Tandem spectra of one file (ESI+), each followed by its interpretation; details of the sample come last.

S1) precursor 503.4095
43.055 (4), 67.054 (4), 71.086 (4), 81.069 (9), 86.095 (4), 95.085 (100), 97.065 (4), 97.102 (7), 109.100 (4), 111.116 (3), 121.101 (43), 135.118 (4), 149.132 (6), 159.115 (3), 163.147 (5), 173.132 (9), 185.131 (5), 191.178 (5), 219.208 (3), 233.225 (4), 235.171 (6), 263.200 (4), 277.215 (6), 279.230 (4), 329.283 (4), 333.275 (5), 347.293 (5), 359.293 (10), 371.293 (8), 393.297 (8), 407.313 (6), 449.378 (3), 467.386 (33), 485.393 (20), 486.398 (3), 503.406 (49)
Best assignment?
Ion formula C32H55O4+; adduct and structure open.
Peaks:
  43.055 C3H7+
  81.069 C6H9+
  95.085 C7H11+
  97.065 C6H9O+
  97.102 C7H13+
  121.101 C9H13+
  149.132 C11H17+
  163.147 C12H19+
  173.132 C13H17+
  191.178 C14H23+
  277.215 C18H29O2+
  329.283 C23H37O+
  347.293 C23H39O2+
  359.293 C24H39O2+
  371.293 C25H39O2+
  467.386 C32H51O2+
  503.406 C32H55O4+ precursor

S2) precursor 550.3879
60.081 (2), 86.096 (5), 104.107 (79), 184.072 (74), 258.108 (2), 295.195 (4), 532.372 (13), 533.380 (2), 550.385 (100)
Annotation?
[M+H]+ of LPC 20:1, C28H56NO7P (rule-based lipid annotation).
Peaks:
  86.096 C5H12N+
  104.107 C5H14NO+
  184.072 C5H15NO4P+
  550.385 C28H57NO7P+ precursor

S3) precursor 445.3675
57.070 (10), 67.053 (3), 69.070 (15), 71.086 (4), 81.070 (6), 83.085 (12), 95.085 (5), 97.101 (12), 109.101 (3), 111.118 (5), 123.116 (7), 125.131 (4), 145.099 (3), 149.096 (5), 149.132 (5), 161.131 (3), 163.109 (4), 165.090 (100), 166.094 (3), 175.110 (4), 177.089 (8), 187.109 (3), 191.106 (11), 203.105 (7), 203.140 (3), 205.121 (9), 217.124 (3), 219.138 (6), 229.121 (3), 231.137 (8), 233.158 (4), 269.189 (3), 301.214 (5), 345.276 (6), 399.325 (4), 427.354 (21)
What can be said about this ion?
Ion formula C29H49O3+; adduct and structure open.
Peaks:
  57.070 C4H9+
  69.070 C5H9+
  81.070 C6H9+
  83.085 C6H11+
  95.085 C7H11+
  97.101 C7H13+
  123.116 C9H15+
  125.131 C9H17+
  149.096 C10H13O+
  149.132 C11H17+
  165.090 C10H13O2+
  191.106 C12H15O2+
  205.121 C13H17O2+
  219.138 C14H19O2+
  231.137 C15H19O2+
  301.214 C20H29O2+

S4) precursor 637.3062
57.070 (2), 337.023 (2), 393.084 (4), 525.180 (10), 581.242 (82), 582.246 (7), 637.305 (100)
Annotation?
Unknown.

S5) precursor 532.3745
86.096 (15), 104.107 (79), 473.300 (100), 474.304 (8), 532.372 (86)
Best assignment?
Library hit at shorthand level: LPC O-18:0 | C26H56NO6P | [M+Na]+.
Peaks:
  86.096 C5H12N+
  104.107 C5H14NO+
  473.300 C23H47NaO6P+
  532.372 C26H56NNaO6P+ precursor

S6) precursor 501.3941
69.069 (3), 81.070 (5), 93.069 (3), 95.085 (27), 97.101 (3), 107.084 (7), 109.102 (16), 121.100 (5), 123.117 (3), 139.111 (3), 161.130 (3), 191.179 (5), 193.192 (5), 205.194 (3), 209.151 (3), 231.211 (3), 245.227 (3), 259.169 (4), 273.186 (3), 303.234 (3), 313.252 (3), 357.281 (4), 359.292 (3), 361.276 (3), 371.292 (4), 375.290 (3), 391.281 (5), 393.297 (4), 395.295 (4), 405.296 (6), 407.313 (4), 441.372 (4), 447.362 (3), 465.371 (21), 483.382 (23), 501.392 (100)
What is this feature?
Ion formula C32H53O4+; adduct and structure open.
Peaks:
  69.069 C5H9+
  81.070 C6H9+
  93.069 C7H9+
  95.085 C7H11+
  97.101 C7H13+
  107.084 C8H11+
  109.102 C8H13+
  121.100 C9H13+
  123.117 C9H15+
  139.111 C9H15O+
  191.179 C14H23+
  205.194 C15H25+
  231.211 C17H27+
  259.169 C17H23O2+
  313.252 C22H33O+
  359.292 C24H39O2+
  375.290 C24H39O3+
  407.313 C25H43O4+
  441.372 C30H49O2+
  447.362 C32H47O+
  465.371 C32H49O2+
  483.382 C32H51O3+
  501.392 C32H53O4+ precursor

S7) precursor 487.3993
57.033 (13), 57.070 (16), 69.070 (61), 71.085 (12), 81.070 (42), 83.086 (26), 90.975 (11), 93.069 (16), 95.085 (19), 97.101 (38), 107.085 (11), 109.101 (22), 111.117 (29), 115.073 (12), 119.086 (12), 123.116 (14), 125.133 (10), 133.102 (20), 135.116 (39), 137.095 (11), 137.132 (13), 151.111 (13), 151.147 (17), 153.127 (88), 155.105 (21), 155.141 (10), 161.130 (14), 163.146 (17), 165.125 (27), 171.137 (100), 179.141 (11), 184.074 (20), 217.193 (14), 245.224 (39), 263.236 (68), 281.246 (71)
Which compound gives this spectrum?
Ion C28H55O6+, likely [M+H]+ of C28H54O6; structure open.
Peaks:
  57.033 C3H5O+
  57.070 C4H9+
  69.070 C5H9+
  71.085 C5H11+
  81.070 C6H9+
  83.086 C6H11+
  93.069 C7H9+
  95.085 C7H11+
  97.101 C7H13+
  107.085 C8H11+
  109.101 C8H13+
  111.117 C8H15+
  119.086 C9H11+
  123.116 C9H15+
  125.133 C9H17+
  133.102 C10H13+
  135.116 C10H15+
  137.132 C10H17+
  151.111 C10H15O+
  151.147 C11H19+
  153.127 C10H17O+
  171.137 C10H19O2+
  263.236 C18H31O+
  281.246 C18H33O2+
Ranked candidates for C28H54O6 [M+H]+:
  0.14 CCCCCCCCC(O)C(CCCCCCCC(=O)O)OC(=O)CC(C)CCCC(C)(C)O
  0.08 CCCCCCCCC(OC(=O)CC(C)CCCC(C)(C)O)C(O)CCCCCCCC(=O)O
  0.78 none of these

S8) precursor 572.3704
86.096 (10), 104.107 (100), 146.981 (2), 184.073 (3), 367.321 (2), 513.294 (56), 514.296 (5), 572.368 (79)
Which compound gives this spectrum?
Ion C28H56NNaO7P+, likely [M+Na]+ of C28H56NO7P; structure open.
Peaks:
  86.096 C5H12N+
  104.107 C5H14NO+
  513.294 C25H47NaO7P+
  572.368 C28H56NNaO7P+ precursor

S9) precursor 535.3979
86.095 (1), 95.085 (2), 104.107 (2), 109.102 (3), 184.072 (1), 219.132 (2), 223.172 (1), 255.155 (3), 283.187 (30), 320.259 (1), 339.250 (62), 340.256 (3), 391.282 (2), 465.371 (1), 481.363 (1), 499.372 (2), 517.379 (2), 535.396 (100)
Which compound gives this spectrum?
Unassigned.

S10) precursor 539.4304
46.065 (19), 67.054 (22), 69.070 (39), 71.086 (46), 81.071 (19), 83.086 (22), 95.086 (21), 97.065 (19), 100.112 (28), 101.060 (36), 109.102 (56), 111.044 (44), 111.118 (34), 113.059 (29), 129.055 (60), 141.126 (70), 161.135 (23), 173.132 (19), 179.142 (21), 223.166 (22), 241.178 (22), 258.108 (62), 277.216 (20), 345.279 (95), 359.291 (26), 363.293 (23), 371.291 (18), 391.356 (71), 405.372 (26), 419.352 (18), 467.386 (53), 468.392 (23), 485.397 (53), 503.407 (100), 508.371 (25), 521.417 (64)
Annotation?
Ion formula probably C32H59O6+.
Peaks:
  67.054 C5H7+
  69.070 C5H9+
  71.086 C5H11+
  83.086 C6H11+
  97.065 C6H9O+
  101.060 C5H9O2+
  109.102 C8H13+
  111.044 C6H7O2+
  113.059 C6H9O2+
  129.055 C6H9O3+
  173.132 C13H17+
  179.142 C12H19O+
  258.108 C12H18O6+•
  277.216 C18H29O2+
  391.356 C26H47O2+
  405.372 C27H49O2+
  419.352 C27H47O3+
  467.386 C32H51O2+
  485.397 C32H53O3+
  503.407 C32H55O4+
  521.417 C32H57O5+

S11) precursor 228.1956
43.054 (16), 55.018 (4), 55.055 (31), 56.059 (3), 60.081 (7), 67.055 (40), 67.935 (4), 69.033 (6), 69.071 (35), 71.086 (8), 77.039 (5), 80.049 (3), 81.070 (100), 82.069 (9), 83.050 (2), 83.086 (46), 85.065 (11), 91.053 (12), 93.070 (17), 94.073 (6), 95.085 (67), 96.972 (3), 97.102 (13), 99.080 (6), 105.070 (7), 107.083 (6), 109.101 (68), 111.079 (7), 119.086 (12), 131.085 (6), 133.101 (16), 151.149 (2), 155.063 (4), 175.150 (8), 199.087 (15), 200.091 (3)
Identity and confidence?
Ion formula C13H26NO2+; adduct and structure open.
Peaks:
  43.054 C3H7+
  55.055 C4H7+
  60.081 C3H10N+
  67.055 C5H7+
  69.033 C4H5O+
  69.071 C5H9+
  77.039 C6H5+
  81.070 C6H9+
  83.086 C6H11+
  85.065 C5H9O+
  91.053 C7H7+
  93.070 C7H9+
  95.085 C7H11+
  97.102 C7H13+
  99.080 C6H11O+
  105.070 C8H9+
  109.101 C8H13+
  133.101 C10H13+

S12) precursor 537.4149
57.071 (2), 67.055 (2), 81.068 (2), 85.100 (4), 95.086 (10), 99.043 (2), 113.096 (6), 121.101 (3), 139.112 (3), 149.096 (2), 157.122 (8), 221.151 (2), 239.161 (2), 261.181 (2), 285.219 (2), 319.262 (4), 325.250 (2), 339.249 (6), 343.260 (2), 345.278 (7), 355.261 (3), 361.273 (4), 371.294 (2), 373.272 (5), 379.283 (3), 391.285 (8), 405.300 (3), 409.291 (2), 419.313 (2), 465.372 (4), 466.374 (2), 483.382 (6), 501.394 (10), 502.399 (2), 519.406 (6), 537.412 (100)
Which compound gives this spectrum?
Formula only (level 4): C32H56O6, [M+H]+.
Peaks:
  67.055 C5H7+
  85.100 C6H13+
  95.086 C7H11+
  99.043 C5H7O2+
  113.096 C7H13O+
  121.101 C9H13+
  139.112 C9H15O+
  149.096 C10H13O+
  157.122 C9H17O2+
  319.262 C21H35O2+
  345.278 C23H37O2+
  361.273 C23H37O3+
  379.283 C23H39O4+
  391.285 C24H39O4+
  405.300 C25H41O4+
  419.313 C26H43O4+
  465.372 C32H49O2+
  483.382 C32H51O3+
  501.394 C32H53O4+
  537.412 C32H57O6+ precursor

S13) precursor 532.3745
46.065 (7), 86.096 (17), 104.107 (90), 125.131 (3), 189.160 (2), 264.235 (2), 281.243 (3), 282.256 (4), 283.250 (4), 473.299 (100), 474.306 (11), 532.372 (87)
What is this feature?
Tentative: LPC O-18:0 (C26H56NO6P, [M+Na]+). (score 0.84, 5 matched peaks).
Peaks:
  86.096 C5H12N+
  104.107 C5H14NO+
  473.299 C23H47NaO6P+
  532.372 C26H56NNaO6P+ precursor

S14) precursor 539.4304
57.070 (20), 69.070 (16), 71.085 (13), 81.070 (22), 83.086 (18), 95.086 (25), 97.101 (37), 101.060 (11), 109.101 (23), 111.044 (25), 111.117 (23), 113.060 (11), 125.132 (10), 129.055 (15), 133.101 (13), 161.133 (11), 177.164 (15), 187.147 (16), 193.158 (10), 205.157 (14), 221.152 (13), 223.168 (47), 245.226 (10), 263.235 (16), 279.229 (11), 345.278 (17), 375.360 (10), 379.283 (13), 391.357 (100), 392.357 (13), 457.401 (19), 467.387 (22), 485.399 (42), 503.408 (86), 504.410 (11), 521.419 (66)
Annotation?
Ion formula probably C32H59O6+.
Peaks:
  57.070 C4H9+
  69.070 C5H9+
  71.085 C5H11+
  81.070 C6H9+
  83.086 C6H11+
  95.086 C7H11+
  97.101 C7H13+
  101.060 C5H9O2+
  109.101 C8H13+
  111.044 C6H7O2+
  111.117 C8H15+
  113.060 C6H9O2+
  125.132 C9H17+
  129.055 C6H9O3+
  133.101 C10H13+
  161.133 C12H17+
  177.164 C13H21+
  187.147 C14H19+
  193.158 C13H21O+
  223.168 C14H23O2+
  245.226 C18H29+
  263.235 C18H31O+
  375.360 C26H47O+
  379.283 C23H39O4+
  391.357 C26H47O2+
  457.401 C31H53O2+
  467.387 C32H51O2+
  485.399 C32H53O3+
  503.408 C32H55O4+
  521.419 C32H57O5+

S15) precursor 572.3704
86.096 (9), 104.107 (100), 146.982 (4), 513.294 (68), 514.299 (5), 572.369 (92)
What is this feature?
Ion C28H56NNaO7P+, likely [M+Na]+ of C28H56NO7P; structure open.
Peaks:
  86.096 C5H12N+
  104.107 C5H14NO+
  146.982 C2H5NaO4P+
  513.294 C25H47NaO7P+
  572.369 C28H56NNaO7P+ precursor

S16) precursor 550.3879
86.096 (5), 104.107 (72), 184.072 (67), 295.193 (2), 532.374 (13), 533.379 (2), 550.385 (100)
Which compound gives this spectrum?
[M+H]+ of LPC 20:1, C28H56NO7P (rule-based lipid annotation).
Peaks:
  86.096 C5H12N+
  104.107 C5H14NO+
  184.072 C5H15NO4P+
  532.374 C28H55NO6P+
  550.385 C28H57NO7P+ precursor

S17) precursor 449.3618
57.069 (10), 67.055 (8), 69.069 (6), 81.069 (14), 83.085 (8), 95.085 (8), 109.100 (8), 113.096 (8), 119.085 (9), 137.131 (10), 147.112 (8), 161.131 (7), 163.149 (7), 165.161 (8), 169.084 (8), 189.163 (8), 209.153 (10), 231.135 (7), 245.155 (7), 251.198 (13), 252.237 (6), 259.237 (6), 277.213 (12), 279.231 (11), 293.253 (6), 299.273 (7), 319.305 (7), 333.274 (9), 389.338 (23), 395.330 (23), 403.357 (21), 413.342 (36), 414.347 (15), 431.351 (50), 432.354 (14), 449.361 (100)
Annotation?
Ion formula C28H49O4+; adduct and structure open.
Peaks:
  57.069 C4H9+
  67.055 C5H7+
  69.069 C5H9+
  81.069 C6H9+
  83.085 C6H11+
  95.085 C7H11+
  109.100 C8H13+
  113.096 C7H13O+
  119.085 C9H11+
  189.163 C14H21+
  209.153 C13H21O2+
  279.231 C18H31O2+
  299.273 C22H35+
  395.330 C28H43O+
  403.357 C27H47O2+
  413.342 C28H45O2+
  431.351 C28H47O3+
  449.361 C28H49O4+ precursor

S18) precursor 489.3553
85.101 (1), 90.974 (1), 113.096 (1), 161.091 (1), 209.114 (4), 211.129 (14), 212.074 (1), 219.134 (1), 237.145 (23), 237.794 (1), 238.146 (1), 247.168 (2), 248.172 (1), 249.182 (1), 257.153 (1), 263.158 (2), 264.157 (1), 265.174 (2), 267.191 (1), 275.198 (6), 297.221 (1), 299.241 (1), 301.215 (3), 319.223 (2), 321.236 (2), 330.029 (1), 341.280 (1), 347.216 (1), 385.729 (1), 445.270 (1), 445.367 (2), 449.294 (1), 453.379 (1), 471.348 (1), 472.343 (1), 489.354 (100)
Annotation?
No annotation.

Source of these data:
Source: Homo sapiens
Instrument: 6545 Q-TOF LC/MS
Title: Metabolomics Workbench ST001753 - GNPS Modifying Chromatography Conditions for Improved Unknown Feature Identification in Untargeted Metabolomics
Keywords: GNPS
